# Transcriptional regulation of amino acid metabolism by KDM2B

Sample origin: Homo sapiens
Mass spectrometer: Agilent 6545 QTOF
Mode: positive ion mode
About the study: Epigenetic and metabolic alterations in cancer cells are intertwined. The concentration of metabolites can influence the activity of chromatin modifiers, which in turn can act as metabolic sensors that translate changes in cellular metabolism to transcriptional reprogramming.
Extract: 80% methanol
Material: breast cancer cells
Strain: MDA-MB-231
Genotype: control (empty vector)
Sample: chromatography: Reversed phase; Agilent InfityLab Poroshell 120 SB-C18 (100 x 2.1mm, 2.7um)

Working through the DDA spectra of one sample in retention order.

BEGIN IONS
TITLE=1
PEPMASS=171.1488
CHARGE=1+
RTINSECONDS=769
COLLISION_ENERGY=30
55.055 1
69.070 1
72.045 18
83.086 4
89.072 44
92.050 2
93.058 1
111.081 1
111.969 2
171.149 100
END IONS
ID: Composition C9H19N2O+; not identified further. Estimated probability 1.00.

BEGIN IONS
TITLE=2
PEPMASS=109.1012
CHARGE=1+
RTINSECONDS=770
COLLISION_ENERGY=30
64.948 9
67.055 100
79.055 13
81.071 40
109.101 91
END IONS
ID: Composition C8H13+; not identified further. Estimated probability 1.00.

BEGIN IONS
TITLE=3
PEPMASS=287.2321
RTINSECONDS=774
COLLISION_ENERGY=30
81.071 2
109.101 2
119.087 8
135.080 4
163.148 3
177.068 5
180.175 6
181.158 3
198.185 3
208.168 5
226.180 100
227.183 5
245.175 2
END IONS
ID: No confident match or formula.

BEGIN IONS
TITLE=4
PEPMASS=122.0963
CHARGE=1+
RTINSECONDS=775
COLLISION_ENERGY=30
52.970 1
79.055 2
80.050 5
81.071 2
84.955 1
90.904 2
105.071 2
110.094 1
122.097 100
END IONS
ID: Composition C8H12N+; not identified further. Estimated probability 0.93.

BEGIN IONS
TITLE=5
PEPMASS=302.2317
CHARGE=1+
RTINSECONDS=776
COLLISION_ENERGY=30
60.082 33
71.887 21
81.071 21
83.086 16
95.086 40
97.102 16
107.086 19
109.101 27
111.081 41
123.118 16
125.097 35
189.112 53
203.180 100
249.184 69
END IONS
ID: Peaks explained: 203.180 C15H23+, 189.112 C9H17O4+, 111.081 C7H11O+. Composition C16H32NO4+; not identified further. Estimated probability 1.00.

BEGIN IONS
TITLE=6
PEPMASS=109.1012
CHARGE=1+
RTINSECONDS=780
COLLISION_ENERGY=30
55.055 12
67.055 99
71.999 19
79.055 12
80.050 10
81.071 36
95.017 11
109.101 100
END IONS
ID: Composition C8H13+; not identified further. Estimated probability 1.00.

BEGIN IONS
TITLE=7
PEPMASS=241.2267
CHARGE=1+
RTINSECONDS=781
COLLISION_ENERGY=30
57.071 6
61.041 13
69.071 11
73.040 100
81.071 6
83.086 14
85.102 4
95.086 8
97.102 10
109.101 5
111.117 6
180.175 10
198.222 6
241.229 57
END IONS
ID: Likely formula C14H28N2O ([M+H]+, ion C14H29N2O+). Estimated probability 0.86.
Candidates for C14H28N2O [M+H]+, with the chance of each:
4-undecylimidazolidin-2-one, CCCCCCCCCCCC1CNC(=O)N1 8%
5,5-dipentyl-1,3-diazinan-2-one, CCCCCC1(CCCCC)CNC(=O)NC1 7%
4,5,6-tri(propan-2-yl)-1,3-diazepan-2-one, CC(C)C1CNC(=O)NC(C(C)C)C1C(C)C 4%
CCCCCC1(CCCCC)CCNC(=O)N1 (in silico) 3%
something else 78%

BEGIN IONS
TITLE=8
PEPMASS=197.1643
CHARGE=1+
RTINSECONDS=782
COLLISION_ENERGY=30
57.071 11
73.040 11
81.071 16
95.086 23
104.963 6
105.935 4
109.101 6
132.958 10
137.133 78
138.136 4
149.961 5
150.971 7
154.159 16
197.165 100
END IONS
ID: Fragment formulas: 154.159 C10H20N+, 137.133 C10H17+, 95.086 C7H11+, 81.071 C6H9+. Likely formula C11H20N2O ([M+H]+, ion C11H21N2O+). Estimated probability 0.92.
Candidates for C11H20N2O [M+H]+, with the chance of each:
CC(C)=CCCC(C)=CCNC(N)=O (in silico) 6%
7,7,9-trimethyl-1-oxa-3-azaspiro[4.5]dec-2-en-2-amine, CC1CC(C)(C)CC2(CN=C(N)O2)C1 5%
something else 89%

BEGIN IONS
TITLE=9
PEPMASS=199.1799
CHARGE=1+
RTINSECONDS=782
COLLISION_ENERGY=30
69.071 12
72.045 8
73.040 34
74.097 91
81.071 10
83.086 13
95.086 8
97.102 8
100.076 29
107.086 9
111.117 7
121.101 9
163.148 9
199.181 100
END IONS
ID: Likely formula C11H22N2O ([M+H]+, ion C11H23N2O+). Estimated probability 0.91.
Candidates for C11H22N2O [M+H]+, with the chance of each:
3-cyclohexyl-1,1-diethylurea, CCN(CC)C(=O)NC1CCCCC1 10%
something else 90%

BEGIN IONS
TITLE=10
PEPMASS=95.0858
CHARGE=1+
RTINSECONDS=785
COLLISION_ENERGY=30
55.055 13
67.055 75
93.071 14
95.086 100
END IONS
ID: Peaks explained: 67.055 C5H7+, 55.055 C4H7+. Composition C7H11+; not identified further. Estimated probability 0.99.

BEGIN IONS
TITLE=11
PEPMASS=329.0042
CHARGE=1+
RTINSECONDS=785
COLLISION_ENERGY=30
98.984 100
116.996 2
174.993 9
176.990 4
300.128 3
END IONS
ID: Not annotated.

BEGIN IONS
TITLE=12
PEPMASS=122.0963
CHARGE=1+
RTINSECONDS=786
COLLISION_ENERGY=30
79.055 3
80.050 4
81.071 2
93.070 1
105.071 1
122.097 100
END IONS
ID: Peaks explained: 80.050 C5H6N+, 79.055 C6H7+. Composition C8H12N+; not identified further. Estimated probability 0.99.

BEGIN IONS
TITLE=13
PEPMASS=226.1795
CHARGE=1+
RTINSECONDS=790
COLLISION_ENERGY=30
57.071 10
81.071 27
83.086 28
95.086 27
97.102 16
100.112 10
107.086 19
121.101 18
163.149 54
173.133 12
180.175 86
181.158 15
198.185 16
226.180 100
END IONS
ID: Composition C13H24NO2+; not identified further. Estimated probability 1.00.

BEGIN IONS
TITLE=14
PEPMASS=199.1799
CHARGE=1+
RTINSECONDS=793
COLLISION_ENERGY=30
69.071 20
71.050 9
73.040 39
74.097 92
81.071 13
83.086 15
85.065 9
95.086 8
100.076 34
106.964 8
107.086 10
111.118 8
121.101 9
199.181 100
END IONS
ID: Peaks explained: 100.076 C5H10NO+, 74.097 C4H12N+, 73.040 C2H5N2O+, 69.071 C5H9+. Likely formula C11H22N2O ([M+H]+, ion C11H23N2O+). Estimated probability 0.90.
Candidates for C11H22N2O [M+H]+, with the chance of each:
3-cyclohexyl-1,1-diethylurea, CCN(CC)C(=O)NC1CCCCC1 10%
something else 90%

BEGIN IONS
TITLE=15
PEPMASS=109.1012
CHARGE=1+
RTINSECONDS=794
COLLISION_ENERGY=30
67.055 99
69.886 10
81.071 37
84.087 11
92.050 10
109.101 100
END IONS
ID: Composition C8H13+; not identified further. Estimated probability 0.94.

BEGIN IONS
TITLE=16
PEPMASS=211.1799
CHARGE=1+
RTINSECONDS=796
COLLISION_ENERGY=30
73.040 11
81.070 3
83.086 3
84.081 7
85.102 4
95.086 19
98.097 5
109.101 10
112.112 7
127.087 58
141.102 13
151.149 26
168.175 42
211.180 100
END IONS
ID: Main product ions: 168.175 C11H22N+, 127.087 C6H11N2O+. Composition C12H23N2O+; not identified further. Estimated probability 0.97.

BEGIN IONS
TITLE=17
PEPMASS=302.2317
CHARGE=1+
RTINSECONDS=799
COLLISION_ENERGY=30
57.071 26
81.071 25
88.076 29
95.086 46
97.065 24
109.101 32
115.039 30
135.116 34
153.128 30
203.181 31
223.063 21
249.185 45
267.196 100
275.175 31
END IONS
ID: Peaks explained: 267.196 C16H27O3+, 109.101 C8H13+, 95.086 C7H11+. Composition C16H32NO4+; not identified further. Estimated probability 0.99.

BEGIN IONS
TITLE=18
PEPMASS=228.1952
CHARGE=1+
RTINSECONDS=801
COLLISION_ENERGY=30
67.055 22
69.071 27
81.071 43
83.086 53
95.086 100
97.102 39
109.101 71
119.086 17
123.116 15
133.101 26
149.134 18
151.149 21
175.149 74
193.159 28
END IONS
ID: Fragments: 175.149 C13H19+, 109.101 C8H13+, 95.086 C7H11+. Composition C13H26NO2+; not identified further. Likely class: Fatty Acyls. Estimated probability 1.00.

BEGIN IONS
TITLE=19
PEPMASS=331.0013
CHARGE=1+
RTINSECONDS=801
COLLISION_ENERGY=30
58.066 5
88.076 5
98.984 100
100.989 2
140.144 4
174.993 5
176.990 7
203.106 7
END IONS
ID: Unassigned.

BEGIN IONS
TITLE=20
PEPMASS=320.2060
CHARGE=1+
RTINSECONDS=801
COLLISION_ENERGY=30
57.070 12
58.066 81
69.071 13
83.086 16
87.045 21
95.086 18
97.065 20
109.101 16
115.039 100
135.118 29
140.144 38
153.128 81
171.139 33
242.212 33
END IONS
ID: Composition C15H30NO6+; not identified further. Estimated probability 0.95.

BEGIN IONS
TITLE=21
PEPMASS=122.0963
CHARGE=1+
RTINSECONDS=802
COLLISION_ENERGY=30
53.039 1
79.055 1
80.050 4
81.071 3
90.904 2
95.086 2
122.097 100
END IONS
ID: Composition C8H12N+; not identified further. Estimated probability 1.00.

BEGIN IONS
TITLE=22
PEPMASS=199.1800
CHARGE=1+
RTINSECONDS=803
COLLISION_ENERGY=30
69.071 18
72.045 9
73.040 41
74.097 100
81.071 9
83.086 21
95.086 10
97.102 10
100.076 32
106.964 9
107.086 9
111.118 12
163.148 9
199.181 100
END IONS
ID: Main product ions: 74.097 C4H12N+, 73.040 C2H5N2O+. Likely formula C11H22N2O ([M+H]+, ion C11H23N2O+). Estimated probability 0.91.
Candidates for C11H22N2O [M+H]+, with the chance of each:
3-cyclohexyl-1,1-diethylurea, CCN(CC)C(=O)NC1CCCCC1 10%
something else 90%

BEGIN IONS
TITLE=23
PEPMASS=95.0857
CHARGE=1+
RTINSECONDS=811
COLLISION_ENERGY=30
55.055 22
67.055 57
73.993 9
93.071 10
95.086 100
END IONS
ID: Composition C7H11+; not identified further. Estimated probability 1.00.

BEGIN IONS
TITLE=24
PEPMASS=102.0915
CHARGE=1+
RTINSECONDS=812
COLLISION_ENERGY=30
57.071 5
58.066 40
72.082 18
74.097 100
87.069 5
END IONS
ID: Assigned ions: 74.097 C4H12N+, 58.066 C3H8N+. Composition C5H12NO+; not identified further. Estimated probability 0.94.

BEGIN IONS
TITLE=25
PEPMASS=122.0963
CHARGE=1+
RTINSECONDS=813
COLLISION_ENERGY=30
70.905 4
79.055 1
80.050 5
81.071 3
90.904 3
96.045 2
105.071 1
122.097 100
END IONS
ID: Fragments: 105.071 C8H9+, 81.071 C6H9+, 80.050 C5H6N+, 79.055 C6H7+. Composition C8H12N+; not identified further. Estimated probability 0.99.

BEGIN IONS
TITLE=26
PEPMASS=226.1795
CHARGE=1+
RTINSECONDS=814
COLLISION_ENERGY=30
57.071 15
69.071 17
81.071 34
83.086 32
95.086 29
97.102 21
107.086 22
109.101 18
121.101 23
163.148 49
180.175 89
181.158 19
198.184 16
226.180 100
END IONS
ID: Composition C13H24NO2+; not identified further. Estimated probability 1.00.

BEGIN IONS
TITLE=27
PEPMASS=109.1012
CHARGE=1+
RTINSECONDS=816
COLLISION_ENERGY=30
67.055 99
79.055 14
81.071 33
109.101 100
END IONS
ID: Composition C8H13+; not identified further. Estimated probability 1.00.

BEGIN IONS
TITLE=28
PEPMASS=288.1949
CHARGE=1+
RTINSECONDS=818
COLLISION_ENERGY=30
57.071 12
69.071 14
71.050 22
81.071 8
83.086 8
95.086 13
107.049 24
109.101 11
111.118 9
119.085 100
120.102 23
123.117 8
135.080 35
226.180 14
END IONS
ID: Composition C18H26NO2+; not identified further. Estimated probability 1.00.

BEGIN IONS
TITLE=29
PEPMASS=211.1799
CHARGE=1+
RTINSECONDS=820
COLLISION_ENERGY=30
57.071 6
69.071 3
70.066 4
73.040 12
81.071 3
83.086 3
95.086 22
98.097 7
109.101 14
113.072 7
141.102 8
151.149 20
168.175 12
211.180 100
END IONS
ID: Composition C12H23N2O+; not identified further. Estimated probability 0.97.

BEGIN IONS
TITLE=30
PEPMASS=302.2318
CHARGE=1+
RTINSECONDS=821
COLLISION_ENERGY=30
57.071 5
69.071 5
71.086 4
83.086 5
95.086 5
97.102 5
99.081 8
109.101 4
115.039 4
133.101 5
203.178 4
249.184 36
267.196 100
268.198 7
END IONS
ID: Assigned ions: 267.196 C16H27O3+, 133.101 C10H13+, 99.081 C6H11O+. Likely formula C16H28O4 ([M+NH4]+, ion C16H32NO4+). Estimated probability 0.94.

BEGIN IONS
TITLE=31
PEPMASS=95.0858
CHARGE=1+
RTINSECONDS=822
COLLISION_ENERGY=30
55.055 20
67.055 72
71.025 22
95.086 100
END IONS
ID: Composition C7H11+; not identified further. Estimated probability 1.00.

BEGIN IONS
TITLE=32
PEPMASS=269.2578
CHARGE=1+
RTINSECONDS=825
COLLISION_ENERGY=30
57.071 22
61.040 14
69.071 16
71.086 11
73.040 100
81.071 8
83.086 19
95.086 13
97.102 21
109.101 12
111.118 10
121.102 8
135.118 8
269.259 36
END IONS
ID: Likely formula C16H32N2O ([M+H]+, ion C16H33N2O+). Estimated probability 0.78.

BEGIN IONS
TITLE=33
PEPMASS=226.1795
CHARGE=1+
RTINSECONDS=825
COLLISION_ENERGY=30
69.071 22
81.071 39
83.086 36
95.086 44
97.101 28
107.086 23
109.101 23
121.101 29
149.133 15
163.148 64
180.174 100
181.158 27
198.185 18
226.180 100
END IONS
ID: Composition C13H24NO2+; not identified further. Estimated probability 1.00.
Candidates, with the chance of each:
13-amino-13-oxotridecanoic acid, NC(=O)CCCCCCCCCCCC(=O)O as [M+H-H2O]+ (in silico) 9%
azacyclotetradecane-2,14-dione, O=C1CCCCCCCCCCCC(=O)N1 as [M+H]+ 3%
12-(methylamino)-12-oxododecanoic acid, CNC(=O)CCCCCCCCCCC(=O)O as [M+H-H2O]+ 3%
something else 85%
